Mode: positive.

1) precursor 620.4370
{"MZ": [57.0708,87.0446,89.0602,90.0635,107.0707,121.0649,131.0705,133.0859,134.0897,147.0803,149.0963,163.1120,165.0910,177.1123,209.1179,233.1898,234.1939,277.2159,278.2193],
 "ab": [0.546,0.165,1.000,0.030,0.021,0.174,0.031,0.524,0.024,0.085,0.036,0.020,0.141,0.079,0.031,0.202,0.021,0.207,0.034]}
Ion C32H62NO10+, likely [M+NH4]+ of C32H58O10; structure open. (p = 0.97). It comes off at 2149 s.
Ranked candidates for C32H58O10 [M+NH4]+: Igepal CA, CC(C)(C)CC(C)(C)c1ccc(OCCOCCOCCOCCOCCOCCOCCOCCOCCO)cc1 0.48; CCCCCCCCc1ccc(OCCOCCOCCOCCOCCOCCOCCOCCOCCO)cc1 0.10; none of these 0.42
Peak formulas, by exact mass: m/z 57.0708 C4H9+; m/z 87.0446 C4H7O2+; m/z 89.0602 C4H9O2+; m/z 121.0649 C8H9O+; m/z 133.0859 C6H13O3+; m/z 147.0803 C10H11O+; m/z 165.0910 C10H13O2+; m/z 177.1123 C8H17O4+; m/z 233.1898 C16H25O+; m/z 277.2159 C18H29O2+

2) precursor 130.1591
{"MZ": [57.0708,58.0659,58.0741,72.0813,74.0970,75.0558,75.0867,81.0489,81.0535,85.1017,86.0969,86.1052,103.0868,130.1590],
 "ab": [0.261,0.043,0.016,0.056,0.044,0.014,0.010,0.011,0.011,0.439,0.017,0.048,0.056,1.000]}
Composition C8H20N+; not identified further. Class: Organonitrogen compounds. (p = 0.97). It comes off at 2150 s.
Peak formulas, by exact mass: m/z 57.0708 C4H9+; m/z 58.0659 C3H8N+; m/z 72.0813 C4H10N+; m/z 74.0970 C4H12N+; m/z 85.1017 C6H13+; m/z 130.1590 C8H20N+ (precursor)

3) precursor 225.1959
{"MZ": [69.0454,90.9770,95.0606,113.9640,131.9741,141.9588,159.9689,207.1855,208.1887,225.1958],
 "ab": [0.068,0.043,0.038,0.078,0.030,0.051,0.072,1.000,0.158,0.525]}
Ion C13H25N2O+, likely [M+H]+ of C13H24N2O; structure open. (p = 0.93). It comes off at 2150 s.
Ranked candidates for C13H24N2O [M+H]+: 1-(1H-imidazol-2-yl)decan-1-ol, CCCCCCCCCC(O)c1ncc[nH]1 0.36; 1-(1H-imidazol-2-yl)decan-2-ol, CCCCCCCCC(O)Cc1ncc[nH]1 0.12; CCCCCCCCCC(O)c1cnc[nH]1 (in silico) 0.04; none of these 0.48
Peak formulas, by exact mass: m/z 69.0454 C3H5N2+; m/z 207.1855 C13H23N2+; m/z 225.1958 C13H25N2O+ (precursor)

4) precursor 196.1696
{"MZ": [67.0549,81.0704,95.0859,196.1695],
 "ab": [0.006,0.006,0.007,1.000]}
Composition C12H22NO+; not identified further. (p = 1.00). It comes off at 2152 s.
Peak formulas, by exact mass: m/z 67.0549 C5H7+; m/z 81.0704 C6H9+; m/z 95.0859 C7H11+; m/z 196.1695 C12H22NO+ (precursor)

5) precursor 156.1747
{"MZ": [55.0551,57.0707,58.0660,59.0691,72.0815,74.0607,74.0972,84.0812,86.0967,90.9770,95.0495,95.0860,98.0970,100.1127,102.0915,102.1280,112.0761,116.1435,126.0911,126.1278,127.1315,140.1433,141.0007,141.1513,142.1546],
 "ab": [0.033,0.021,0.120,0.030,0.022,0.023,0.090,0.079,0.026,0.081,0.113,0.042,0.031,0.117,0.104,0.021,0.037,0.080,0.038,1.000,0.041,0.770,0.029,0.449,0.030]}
Composition C10H22N+; not identified further. (p = 0.98). It comes off at 2152 s.
Peak formulas, by exact mass: m/z 58.0660 C3H8N+; m/z 74.0972 C4H12N+; m/z 84.0812 C5H10N+; m/z 100.1127 C6H14N+; m/z 116.1435 C7H18N+; m/z 126.1278 C8H16N+; m/z 140.1433 C9H18N+

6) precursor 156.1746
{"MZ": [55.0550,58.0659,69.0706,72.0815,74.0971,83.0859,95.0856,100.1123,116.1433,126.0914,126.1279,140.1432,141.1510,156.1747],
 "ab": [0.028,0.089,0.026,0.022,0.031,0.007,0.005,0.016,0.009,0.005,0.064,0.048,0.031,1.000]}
Composition C10H22N+; not identified further. (p = 1.00). It comes off at 2152 s.
Ranked candidates for C10H22N [M]+: 1,1,4,4-tetramethylazepan-1-ium, CC1(C)CCC[N+](C)(C)CC1 0.10; 1,1,2,2,3,3-hexamethylpyrrolidin-1-ium, CC1(C)CC[N+](C)(C)C1(C)C 0.04; none of these 0.86
Peak formulas, by exact mass: m/z 55.0550 C4H7+; m/z 58.0659 C3H8N+; m/z 69.0706 C5H9+; m/z 72.0815 C4H10N+; m/z 74.0971 C4H12N+; m/z 83.0859 C6H11+; m/z 100.1123 C6H14N+; m/z 116.1433 C7H18N+; m/z 126.1279 C8H16N+; m/z 140.1432 C9H18N+; m/z 156.1747 C10H22N+ (precursor)

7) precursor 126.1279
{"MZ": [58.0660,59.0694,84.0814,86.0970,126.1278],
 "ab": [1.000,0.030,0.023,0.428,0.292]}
Composition C8H16N+; not identified further. Possibly formed in the source. (p = 0.97). It comes off at 2152 s.
Peak formulas, by exact mass: m/z 58.0660 C3H8N+; m/z 86.0970 C5H12N+; m/z 126.1278 C8H16N+ (precursor)

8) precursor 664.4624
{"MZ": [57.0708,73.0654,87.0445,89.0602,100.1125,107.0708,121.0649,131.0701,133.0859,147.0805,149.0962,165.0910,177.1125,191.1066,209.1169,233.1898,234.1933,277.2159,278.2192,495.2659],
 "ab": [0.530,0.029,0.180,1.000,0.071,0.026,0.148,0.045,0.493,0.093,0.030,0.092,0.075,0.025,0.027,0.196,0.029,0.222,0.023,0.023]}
Ion C34H66NO11+, likely [M+NH4]+ of C34H62O11; structure open. (p = 0.98). It comes off at 2152 s.
Ranked candidates for C34H62O11 [M+NH4]+: Oxtoxynol-10, CC(C)(C)CC(C)(C)c1ccc(OCCOCCOCCOCCOCCOCCOCCOCCOCCOCCO)cc1 0.48; CCCCCCCCc1ccc(OCCOCCOCCOCCOCCOCCOCCOCCOCCOCCO)cc1 0.10; none of these 0.42
Peak formulas, by exact mass: m/z 57.0708 C4H9+; m/z 87.0445 C4H7O2+; m/z 89.0602 C4H9O2+; m/z 121.0649 C8H9O+; m/z 131.0701 C6H11O3+; m/z 133.0859 C6H13O3+; m/z 147.0805 C10H11O+; m/z 165.0910 C10H13O2+; m/z 177.1125 C8H17O4+; m/z 233.1898 C16H25O+; m/z 277.2159 C18H29O2+

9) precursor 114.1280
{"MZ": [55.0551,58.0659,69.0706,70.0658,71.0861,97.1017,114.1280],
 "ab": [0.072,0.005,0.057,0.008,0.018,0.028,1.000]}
Ion C7H16N+, likely [M+H]+ of C7H15N; structure open. (p = 0.99). It comes off at 2153 s.
Ranked candidates for C7H15N [M+H]+: Azocane, C1CCCNCCC1 0.10; 2,6-Dimethylpiperidine, CC1CCCC(C)N1 0.04; hept-6-en-1-amine, C=CCCCCCN 0.03; N-ethenyl-3-methylbutan-1-amine, C=CNCCC(C)C 0.03; none of these 0.80
Peak formulas, by exact mass: m/z 55.0551 C4H7+; m/z 58.0659 C3H8N+; m/z 69.0706 C5H9+; m/z 70.0658 C4H8N+; m/z 71.0861 C5H11+; m/z 97.1017 C7H13+; m/z 114.1280 C7H16N+ (precursor)

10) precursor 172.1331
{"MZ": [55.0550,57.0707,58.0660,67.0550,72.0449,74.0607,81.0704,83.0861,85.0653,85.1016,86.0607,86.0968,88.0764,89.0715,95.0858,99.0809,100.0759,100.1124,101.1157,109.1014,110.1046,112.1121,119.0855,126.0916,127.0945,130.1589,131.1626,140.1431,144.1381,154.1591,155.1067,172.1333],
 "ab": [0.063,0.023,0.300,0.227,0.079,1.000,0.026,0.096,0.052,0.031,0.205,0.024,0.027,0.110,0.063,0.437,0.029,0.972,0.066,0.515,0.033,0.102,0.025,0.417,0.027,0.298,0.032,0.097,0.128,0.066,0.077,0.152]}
Composition C9H18NO2+; not identified further. (p = 1.00). It comes off at 2155 s.
Peak formulas, by exact mass: m/z 55.0550 C4H7+; m/z 67.0550 C5H7+; m/z 83.0861 C6H11+; m/z 85.0653 C5H9O+; m/z 95.0858 C7H11+; m/z 99.0809 C6H11O+; m/z 109.1014 C8H13+; m/z 155.1067 C9H15O2+; m/z 172.1333 C9H18NO2+ (precursor)

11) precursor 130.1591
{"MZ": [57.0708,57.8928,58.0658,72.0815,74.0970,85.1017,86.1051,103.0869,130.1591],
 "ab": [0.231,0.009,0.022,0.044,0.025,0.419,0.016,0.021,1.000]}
Composition C8H20N+; not identified further. Class: Organonitrogen compounds. (p = 0.97). It comes off at 2156 s.
Peak formulas, by exact mass: m/z 57.0708 C4H9+; m/z 58.0658 C3H8N+; m/z 72.0815 C4H10N+; m/z 74.0970 C4H12N+; m/z 85.1017 C6H13+; m/z 130.1591 C8H20N+ (precursor)

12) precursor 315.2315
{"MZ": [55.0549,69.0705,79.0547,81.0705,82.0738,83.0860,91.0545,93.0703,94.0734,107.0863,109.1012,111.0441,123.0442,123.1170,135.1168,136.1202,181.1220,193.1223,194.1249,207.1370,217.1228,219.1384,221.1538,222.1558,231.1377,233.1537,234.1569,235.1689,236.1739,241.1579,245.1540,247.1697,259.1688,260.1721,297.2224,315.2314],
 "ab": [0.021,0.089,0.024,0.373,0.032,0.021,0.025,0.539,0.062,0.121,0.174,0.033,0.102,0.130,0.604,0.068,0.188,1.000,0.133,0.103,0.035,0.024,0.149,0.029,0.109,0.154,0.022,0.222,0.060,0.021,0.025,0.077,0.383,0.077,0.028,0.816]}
Ion C21H31O2+, likely [M+H]+ of C21H30O2; structure open. (p = 0.95). It comes off at 2157 s.
Ranked candidates for C21H30O2 [M+H]+: delta9-Tetrahydrocannabinol, CCCCCc1cc(O)c2c(c1)OC(C)(C)C1CCC(C)=CC21 0.21; Cannabidiol, C=C(C)C1CCC(C)=CC1c1c(O)cc(CCCCC)cc1O 0.19; Isotetrahydrocannabinol, C=C(C)C1CCC2(C)CC1c1c(O)cc(CCCCC)cc1O2 0.04; C=C(C)C1CCC=C(C)C1c1c(O)cc(CCCCC)cc1O 0.04; CC=CC1CCC(C)=CC1c1c(O)cc(CCCCC)cc1O 0.04; none of these 0.48
Peak formulas, by exact mass: m/z 69.0705 C5H9+; m/z 81.0705 C6H9+; m/z 93.0703 C7H9+; m/z 107.0863 C8H11+; m/z 109.1012 C8H13+; m/z 123.0442 C7H7O2+; m/z 123.1170 C9H15+; m/z 135.1168 C10H15+; m/z 181.1220 C11H17O2+; m/z 193.1223 C12H17O2+; m/z 207.1370 C13H19O2+; m/z 221.1538 C14H21O2+; m/z 231.1377 C15H19O2+; m/z 233.1537 C15H21O2+; m/z 235.1689 C15H23O2+; m/z 247.1697 C16H23O2+; m/z 259.1688 C17H23O2+; m/z 315.2314 C21H31O2+ (precursor)

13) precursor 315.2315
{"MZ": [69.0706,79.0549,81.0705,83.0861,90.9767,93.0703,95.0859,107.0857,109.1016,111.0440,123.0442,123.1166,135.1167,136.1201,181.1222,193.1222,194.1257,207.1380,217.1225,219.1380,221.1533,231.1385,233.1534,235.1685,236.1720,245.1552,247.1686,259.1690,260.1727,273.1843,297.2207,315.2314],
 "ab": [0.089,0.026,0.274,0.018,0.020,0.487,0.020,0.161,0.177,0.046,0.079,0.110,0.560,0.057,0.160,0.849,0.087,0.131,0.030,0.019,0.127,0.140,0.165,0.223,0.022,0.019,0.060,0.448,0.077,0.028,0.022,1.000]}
Ion C21H31O2+, likely [M+H]+ of C21H30O2; structure open. (p = 0.95). It comes off at 2157 s.
Ranked candidates for C21H30O2 [M+H]+: delta9-Tetrahydrocannabinol, CCCCCc1cc(O)c2c(c1)OC(C)(C)C1CCC(C)=CC21 0.21; Cannabidiol, C=C(C)C1CCC(C)=CC1c1c(O)cc(CCCCC)cc1O 0.19; Isotetrahydrocannabinol, C=C(C)C1CCC2(C)CC1c1c(O)cc(CCCCC)cc1O2 0.04; C=C(C)C1CCC=C(C)C1c1c(O)cc(CCCCC)cc1O 0.04; CC=CC1CCC(C)=CC1c1c(O)cc(CCCCC)cc1O 0.04; none of these 0.48
Peak formulas, by exact mass: m/z 69.0706 C5H9+; m/z 81.0705 C6H9+; m/z 93.0703 C7H9+; m/z 107.0857 C8H11+; m/z 109.1016 C8H13+; m/z 111.0440 C6H7O2+; m/z 123.0442 C7H7O2+; m/z 123.1166 C9H15+; m/z 135.1167 C10H15+; m/z 181.1222 C11H17O2+; m/z 193.1222 C12H17O2+; m/z 207.1380 C13H19O2+; m/z 221.1533 C14H21O2+; m/z 231.1385 C15H19O2+; m/z 233.1534 C15H21O2+; m/z 235.1685 C15H23O2+; m/z 247.1686 C16H23O2+; m/z 259.1690 C17H23O2+; m/z 315.2314 C21H31O2+ (precursor)

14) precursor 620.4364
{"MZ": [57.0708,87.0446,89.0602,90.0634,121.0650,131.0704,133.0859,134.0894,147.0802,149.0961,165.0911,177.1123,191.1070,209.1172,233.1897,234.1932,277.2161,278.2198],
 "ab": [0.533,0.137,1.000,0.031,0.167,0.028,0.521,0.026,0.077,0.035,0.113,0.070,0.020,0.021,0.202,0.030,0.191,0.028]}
Ion C32H62NO10+, likely [M+NH4]+ of C32H58O10; structure open. (p = 0.98). It comes off at 2159 s.
Ranked candidates for C32H58O10 [M+NH4]+: Igepal CA, CC(C)(C)CC(C)(C)c1ccc(OCCOCCOCCOCCOCCOCCOCCOCCOCCO)cc1 0.48; CCCCCCCCc1ccc(OCCOCCOCCOCCOCCOCCOCCOCCOCCO)cc1 0.10; none of these 0.42
Peak formulas, by exact mass: m/z 57.0708 C4H9+; m/z 87.0446 C4H7O2+; m/z 89.0602 C4H9O2+; m/z 121.0650 C8H9O+; m/z 133.0859 C6H13O3+; m/z 147.0802 C10H11O+; m/z 165.0911 C10H13O2+; m/z 177.1123 C8H17O4+; m/z 233.1897 C16H25O+; m/z 277.2161 C18H29O2+

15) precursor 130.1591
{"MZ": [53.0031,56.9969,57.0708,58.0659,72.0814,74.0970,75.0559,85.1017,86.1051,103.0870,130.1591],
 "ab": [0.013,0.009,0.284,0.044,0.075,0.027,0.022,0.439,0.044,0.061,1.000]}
Composition C8H20N+; not identified further. Class: Organonitrogen compounds. (p = 0.97). It comes off at 2160 s.
Peak formulas, by exact mass: m/z 57.0708 C4H9+; m/z 58.0659 C3H8N+; m/z 72.0814 C4H10N+; m/z 74.0970 C4H12N+; m/z 85.1017 C6H13+; m/z 130.1591 C8H20N+ (precursor)

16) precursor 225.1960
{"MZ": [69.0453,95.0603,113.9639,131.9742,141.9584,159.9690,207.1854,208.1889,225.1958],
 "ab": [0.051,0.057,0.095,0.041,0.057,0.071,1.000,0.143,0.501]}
Ion C13H25N2O+, likely [M+H]+ of C13H24N2O; structure open. (p = 0.93). It comes off at 2160 s.
Ranked candidates for C13H24N2O [M+H]+: 1-(1H-imidazol-2-yl)decan-1-ol, CCCCCCCCCC(O)c1ncc[nH]1 0.36; 1-(1H-imidazol-2-yl)decan-2-ol, CCCCCCCCC(O)Cc1ncc[nH]1 0.12; CCCCCCCCCC(O)c1cnc[nH]1 (in silico) 0.04; none of these 0.48
Peak formulas, by exact mass: m/z 69.0453 C3H5N2+; m/z 95.0603 C5H7N2+; m/z 207.1854 C13H23N2+; m/z 225.1958 C13H25N2O+ (precursor)

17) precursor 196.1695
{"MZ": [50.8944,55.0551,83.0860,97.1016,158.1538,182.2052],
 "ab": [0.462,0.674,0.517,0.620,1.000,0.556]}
Composition C12H22NO+; not identified further. (p = 0.99). It comes off at 2161 s.
Peak formulas, by exact mass: m/z 55.0551 C4H7+; m/z 83.0860 C6H11+; m/z 97.1016 C7H13+; m/z 158.1538 C9H20NO+

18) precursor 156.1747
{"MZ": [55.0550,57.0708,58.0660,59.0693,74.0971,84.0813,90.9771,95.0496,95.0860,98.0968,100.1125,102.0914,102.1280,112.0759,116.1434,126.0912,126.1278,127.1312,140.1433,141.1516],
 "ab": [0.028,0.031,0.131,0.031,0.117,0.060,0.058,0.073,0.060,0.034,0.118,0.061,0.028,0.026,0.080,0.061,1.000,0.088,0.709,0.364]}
Composition C10H22N+; not identified further. (p = 0.99). It comes off at 2161 s.
Peak formulas, by exact mass: m/z 58.0660 C3H8N+; m/z 74.0971 C4H12N+; m/z 84.0813 C5H10N+; m/z 100.1125 C6H14N+; m/z 116.1434 C7H18N+; m/z 126.1278 C8H16N+; m/z 140.1433 C9H18N+

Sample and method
Study organism: Water
Study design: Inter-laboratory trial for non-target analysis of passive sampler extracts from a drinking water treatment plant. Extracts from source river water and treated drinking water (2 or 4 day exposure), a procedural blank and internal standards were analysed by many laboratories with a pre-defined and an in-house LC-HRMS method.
Method: in-house method, reversed-phase LC-HRMS
Material: drinking water passive sampler extract
